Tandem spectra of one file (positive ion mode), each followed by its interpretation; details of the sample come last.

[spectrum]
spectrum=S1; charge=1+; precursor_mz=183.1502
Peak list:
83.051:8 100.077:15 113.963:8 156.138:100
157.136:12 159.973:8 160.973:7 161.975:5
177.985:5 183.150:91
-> Likely formula C10H18N2O ([M+H]+, ion C10H19N2O+). Estimated probability 0.96. RT 3.2 min.
Peak formulas, by exact mass: 183.150: precursor; 156.138: C9H18NO+ (HCN lost); 100.077: C5H10NO+ (C5H9N lost); 83.051: C5H7O+

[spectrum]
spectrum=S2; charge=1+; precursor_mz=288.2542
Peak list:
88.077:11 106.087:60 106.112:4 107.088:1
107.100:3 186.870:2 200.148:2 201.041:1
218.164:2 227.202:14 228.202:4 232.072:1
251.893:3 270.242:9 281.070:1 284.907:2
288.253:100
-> [M+H]+ of C16H33NO3: Lauryl diethanolamide, CCCCCCCCCCCC(=O)N(CCO)CCO, or an isomer much like it. Likely class: Fatty Acyls. Estimated probability 0.96. RT 5.2 min.
Peak formulas, by exact mass: 288.253: precursor; 270.242: C16H32NO2+ (H2O lost); 227.202: C14H27O2+ (C2H7NO lost); 106.087: C4H12NO2+; 88.077: C4H10NO+
Ranked candidates for C16H33NO3 [M+H]+: Lauryl diethanolamide, CCCCCCCCCCCC(=O)N(CCO)CCO (15%); other (85%)

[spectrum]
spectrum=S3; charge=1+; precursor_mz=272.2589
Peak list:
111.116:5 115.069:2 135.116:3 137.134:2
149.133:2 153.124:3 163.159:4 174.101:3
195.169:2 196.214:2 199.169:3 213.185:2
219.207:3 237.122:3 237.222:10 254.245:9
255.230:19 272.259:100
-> The ion is C16H34NO2+. Estimated probability 0.99. RT 6.1 min.
Peak formulas, by exact mass: 272.259: precursor; 255.230: C16H31O2+ (NH3 lost); 237.222: C16H29O+ (H2O + NH3 lost); 213.185: C13H25O2+ (C3H9N lost); 199.169: C12H23O2+ (C4H11N lost); 149.133: C11H17+; 137.134: C10H17+; 135.116: C10H15+; 111.116: C8H15+

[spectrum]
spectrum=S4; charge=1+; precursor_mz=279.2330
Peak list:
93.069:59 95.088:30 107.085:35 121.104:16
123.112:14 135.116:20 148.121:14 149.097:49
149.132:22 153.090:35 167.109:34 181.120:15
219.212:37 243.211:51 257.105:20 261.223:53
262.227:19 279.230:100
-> The ion is C18H31O2+. Likely class: Fatty Acyls. Estimated probability 1.00. RT 6.3 min.
Peak formulas, by exact mass: 279.230: precursor; 261.223: C18H29O+ (H2O lost); 243.211: C18H27+ (2 H2O lost); 219.212: C16H27+ (C2H4O2 lost); 167.109: C10H15O2+; 153.090: C9H13O2+; 149.132: C11H17+; 149.097: C10H13O+; 135.116: C10H15+; 107.085: C8H11+; 93.069: C7H9+

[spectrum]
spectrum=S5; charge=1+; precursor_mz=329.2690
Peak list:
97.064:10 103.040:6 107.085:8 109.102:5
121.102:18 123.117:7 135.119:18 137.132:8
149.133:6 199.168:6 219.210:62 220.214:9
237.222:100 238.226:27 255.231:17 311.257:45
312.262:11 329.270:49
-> The ion is C19H37O4+. Estimated probability 1.00. RT 6.7 min.
Peak formulas, by exact mass: 329.270: precursor; 311.257: C19H35O3+ (H2O lost); 255.231: C16H31O2+ (C3H6O2 lost); 237.222: C16H29O+ (C3H8O3 lost); 219.210: C16H27+; 199.168: C12H23O2+; 149.133: C11H17+; 137.132: C10H17+; 135.119: C10H15+; 123.117: C9H15+; 121.102: C9H13+; 109.102: C8H13+; 107.085: C8H11+; 103.040: C4H7O3+; 97.064: C6H9O+

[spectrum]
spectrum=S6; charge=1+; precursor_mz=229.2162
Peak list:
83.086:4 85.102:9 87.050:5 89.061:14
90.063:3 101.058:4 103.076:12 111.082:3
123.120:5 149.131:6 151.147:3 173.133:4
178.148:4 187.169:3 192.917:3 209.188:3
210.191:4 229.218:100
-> Likely formula C14H28O2 ([M+H]+, ion C14H29O2+). Likely class: Fatty Acyls. Estimated probability 0.94. RT 7.0 min.
Peak formulas, by exact mass: 229.218: precursor; 187.169: C11H23O2+ (C3H6 lost); 151.147: C11H19+ (C3H10O2 lost); 149.131: C11H17+ (C3H12O2 lost); 111.082: C7H11O+; 103.076: C5H11O2+; 101.058: C5H9O2+; 85.102: C6H13+; 83.086: C6H11+
Ranked candidates for C14H28O2 [M+H]+: Ethyl dodecanoate, CCCCCCCCCCCC(=O)OCC (33%); Myristic acid, CCCCCCCCCCCCCC(=O)O (16%); Dodecyl acetate, CCCCCCCCCCCCOC(C)=O (11%); Decyl butyrate, CCCCCCCCCCOC(=O)CCC (5%); other (35%)

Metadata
Organism or sample type: Homo sapiens
Acquired on: maXis
Method: C18 reverse phase, ESI positive, maXis
Material: facial skin swab
Extract: ethanol-water 1:1
Clinical group: healthy
Dataset: Shiseido skin samples
Keywords: skin, beauty products
Repository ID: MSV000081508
